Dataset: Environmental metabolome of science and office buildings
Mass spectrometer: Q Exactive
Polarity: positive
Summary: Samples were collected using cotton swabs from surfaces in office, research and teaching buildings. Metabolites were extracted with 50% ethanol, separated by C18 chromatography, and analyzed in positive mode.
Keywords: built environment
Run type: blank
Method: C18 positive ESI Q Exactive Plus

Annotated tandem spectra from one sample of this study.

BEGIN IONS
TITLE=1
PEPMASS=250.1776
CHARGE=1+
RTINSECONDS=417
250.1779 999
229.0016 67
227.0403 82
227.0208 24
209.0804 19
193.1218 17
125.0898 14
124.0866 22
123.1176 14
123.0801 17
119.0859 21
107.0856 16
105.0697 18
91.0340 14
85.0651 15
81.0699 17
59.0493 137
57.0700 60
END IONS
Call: The ion is C13H25NNaO2+. This ion alone may not settle the call.
Assigned peaks: m/z 250.1779 C13H25NNaO2+ precursor; m/z 123.1176 C9H15+ loss of C4H10NNaO2; m/z 123.0801 C8H11O+ loss of C5H14NNaO; m/z 119.0859 C9H11+ loss of C4H14NNaO2; m/z 107.0856 C8H11+ loss of C5H14NNaO2; m/z 105.0697 C8H9+ loss of C5H16NNaO2; m/z 85.0651 C5H9O+ loss of C8H16NNaO; m/z 81.0699 C6H9+ loss of C7H16NNaO2; m/z 59.0493 C3H7O+ loss of C10H18NNaO; m/z 57.0700 C4H9+ loss of C9H16NNaO2

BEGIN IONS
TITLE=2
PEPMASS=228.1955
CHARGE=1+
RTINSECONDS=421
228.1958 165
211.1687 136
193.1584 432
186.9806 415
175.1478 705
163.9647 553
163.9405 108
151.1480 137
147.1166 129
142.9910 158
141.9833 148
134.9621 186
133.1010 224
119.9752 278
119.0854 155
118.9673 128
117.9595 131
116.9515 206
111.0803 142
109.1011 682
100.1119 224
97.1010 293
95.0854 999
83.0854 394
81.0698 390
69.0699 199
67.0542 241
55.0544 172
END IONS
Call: The ion is C13H26NO2+.
Assigned peaks: m/z 228.1958 C13H26NO2+ precursor; m/z 211.1687 C13H23O2+ loss of NH3; m/z 193.1584 C13H21O+ loss of H2O + NH3; m/z 175.1478 C13H19+ loss of 2 H2O + NH3; m/z 151.1480 C11H19+ loss of C2H7NO2; m/z 147.1166 C11H15+ loss of C2H11NO2; m/z 133.1010 C10H13+ loss of C3H13NO2; m/z 119.0854 C9H11+ loss of C4H15NO2; m/z 111.0803 C7H11O+ loss of C6H15NO; m/z 109.1011 C8H13+ loss of C5H13NO2; m/z 100.1119 C6H14N+ loss of C7H12O2; m/z 97.1010 C7H13+ loss of C6H13NO2; m/z 95.0854 C7H11+ loss of C6H15NO2; m/z 83.0854 C6H11+ loss of C7H15NO2; m/z 81.0698 C6H9+ loss of C7H17NO2; m/z 69.0699 C5H9+ loss of C8H17NO2; m/z 67.0542 C5H7+ loss of C8H19NO2; m/z 55.0544 C4H7+ loss of C9H19NO2

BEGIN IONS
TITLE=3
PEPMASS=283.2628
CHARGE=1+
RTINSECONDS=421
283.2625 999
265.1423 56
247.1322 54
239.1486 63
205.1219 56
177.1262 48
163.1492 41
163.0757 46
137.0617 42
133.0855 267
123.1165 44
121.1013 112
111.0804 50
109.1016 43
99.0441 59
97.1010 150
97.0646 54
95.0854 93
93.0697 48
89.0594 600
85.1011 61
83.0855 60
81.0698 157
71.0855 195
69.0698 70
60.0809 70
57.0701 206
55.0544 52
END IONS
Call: The ion is C18H35O2+.
Assigned peaks: m/z 283.2625 C18H35O2+ precursor; m/z 123.1165 C9H15+ loss of C9H20O2; m/z 121.1013 C9H13+ loss of C9H22O2; m/z 111.0804 C7H11O+ loss of C11H24O; m/z 109.1016 C8H13+ loss of C10H22O2; m/z 99.0441 C5H7O2+ loss of C13H28; m/z 97.1010 C7H13+ loss of C11H22O2; m/z 97.0646 C6H9O+ loss of C12H26O; m/z 95.0854 C7H11+ loss of C11H24O2; m/z 93.0697 C7H9+ loss of C11H26O2; m/z 85.1011 C6H13+ loss of C12H22O2; m/z 83.0855 C6H11+; m/z 81.0698 C6H9+; m/z 71.0855 C5H11+; m/z 69.0698 C5H9+; m/z 57.0701 C4H9+; m/z 55.0544 C4H7+

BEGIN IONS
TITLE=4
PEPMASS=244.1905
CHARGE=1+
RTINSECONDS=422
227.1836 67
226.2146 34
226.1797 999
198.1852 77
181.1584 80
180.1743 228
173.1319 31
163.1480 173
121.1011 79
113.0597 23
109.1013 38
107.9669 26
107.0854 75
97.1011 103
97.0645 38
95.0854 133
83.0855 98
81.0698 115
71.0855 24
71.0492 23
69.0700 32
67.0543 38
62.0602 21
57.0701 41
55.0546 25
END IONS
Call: Ion C13H26NO3+, likely [M+H]+ of C13H25NO3; structure open.
Chance of each structure for C13H25NO3 [M+H]+: 13-amino-13-oxotridecanoic acid, NC(=O)CCCCCCCCCCCC(=O)O (in silico): 0.21; other: 0.79
Assigned peaks: m/z 226.1797 C13H24NO2+ loss of H2O; m/z 198.1852 C12H24NO+ loss of CH2O2; m/z 181.1584 C12H21O+ loss of CH5NO2; m/z 180.1743 C12H22N+ loss of CH2O2 + H2O; m/z 163.1480 C12H19+ loss of CH7NO3; m/z 121.1011 C9H13+ loss of C4H13NO3; m/z 107.0854 C8H11+ loss of C5H15NO3; m/z 97.1011 C7H13+ loss of C6H13NO3; m/z 95.0854 C7H11+ loss of C6H15NO3; m/z 83.0855 C6H11+ loss of C7H15NO3; m/z 81.0698 C6H9+ loss of C7H17NO3; m/z 57.0701 C4H9+ loss of C9H17NO3

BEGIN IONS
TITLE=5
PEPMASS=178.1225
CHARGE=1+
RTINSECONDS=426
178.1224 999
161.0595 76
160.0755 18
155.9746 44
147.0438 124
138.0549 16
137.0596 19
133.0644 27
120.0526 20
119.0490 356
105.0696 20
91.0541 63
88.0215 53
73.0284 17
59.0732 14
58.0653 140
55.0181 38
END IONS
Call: The ion is C11H16NO+.
Chance of each structure for C11H16NO [M]+: trimethyl(phenacyl)azanium, C[N+](C)(C)CC(=O)c1ccccc1: 0.29; (2-formylphenyl)methyl-trimethylazanium, C[N+](C)(C)Cc1ccccc1C=O: 0.06; other: 0.65
Assigned peaks: m/z 178.1224 C11H16NO+ precursor; m/z 133.0644 C9H9O+ loss of C2H7N; m/z 119.0490 C8H7O+ loss of C3H9N; m/z 105.0696 C8H9+ loss of C3H7NO; m/z 91.0541 C7H7+ loss of C4H9NO; m/z 58.0653 C3H8N+ loss of C8H8O; m/z 55.0181 C3H3O+ loss of C8H13N
